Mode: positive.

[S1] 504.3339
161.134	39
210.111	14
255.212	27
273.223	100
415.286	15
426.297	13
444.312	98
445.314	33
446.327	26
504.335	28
Fragments: 446.327 C27H44NO4+, 444.312 C27H42NO4+, 415.286 C26H39O4+, 273.223 C19H29O+, 255.212 C19H27+, 161.134 C12H17+. Likely formula C29H45NO6 ([M+H]+, ion C29H46NO6+). Likely class: Steroids and steroid derivatives. Estimated probability 0.92. Eluted at 287 s.
Structure candidates for C29H45NO6 [M+H]+, most likely first: CC(=O)OC1CC(C(=O)O)CNC12OC1CC3C4CCC5CC(O)CCC5(C)C4CCC3(C)C1C2C (in silico), p=0.11 | not listed, p=0.89

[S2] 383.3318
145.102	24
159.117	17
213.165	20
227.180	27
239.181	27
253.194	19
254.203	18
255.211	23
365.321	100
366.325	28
Peaks explained: 365.321 C27H41+, 239.181 C18H23+, 227.180 C17H23+. Likely formula C27H46O3 ([M+H-2H2O]+, ion C27H43O+). Likely class: Steroids and steroid derivatives. Estimated probability 0.90. Eluted at 358 s.

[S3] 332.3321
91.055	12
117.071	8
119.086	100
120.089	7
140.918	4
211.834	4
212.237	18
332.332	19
Assigned ions: 212.237 C14H30N+, 119.086 C9H11+. The ion is C23H42N+. Likely class: Benzene and substituted derivatives. Estimated probability 1.00. Eluted at 396 s.

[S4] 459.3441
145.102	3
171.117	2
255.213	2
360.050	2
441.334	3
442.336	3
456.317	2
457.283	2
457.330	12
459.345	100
Main product ions: 441.334 C24H45N2O5+, 171.117 C13H15+, 145.102 C11H13+. Best formula C24H46N2O6 as [M+H]+; not identified further. Eluted at 359 s.

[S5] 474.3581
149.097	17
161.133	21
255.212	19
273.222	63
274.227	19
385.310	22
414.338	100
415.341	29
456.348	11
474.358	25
Assigned ions: 414.338 C27H44NO2+, 385.310 C26H41O2+, 273.222 C19H29O+. The ion is C29H48NO4+. Likely class: Steroids and steroid derivatives. Estimated probability 0.99. Eluted at 297 s.

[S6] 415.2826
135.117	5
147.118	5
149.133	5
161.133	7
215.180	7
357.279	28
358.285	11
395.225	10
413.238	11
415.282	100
Peaks explained: 215.180 C16H23+, 161.133 C12H17+, 147.118 C11H15+, 135.117 C10H15+. The ion is C24H40NaO4+. Likely class: Steroids and steroid derivatives. Estimated probability 1.00. Eluted at 351 s.

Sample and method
Source: Homo sapiens
Mass spectrometer: maXis
Preparation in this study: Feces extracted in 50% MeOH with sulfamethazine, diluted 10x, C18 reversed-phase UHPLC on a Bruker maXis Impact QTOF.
This injection: material: feces; clinical group: HIV infection with opioid and methamphetamine addiction; treatment: no buffer; extract: 50% methanol; method: C18 RP-UHPLC, Bruker maXis Impact
Study: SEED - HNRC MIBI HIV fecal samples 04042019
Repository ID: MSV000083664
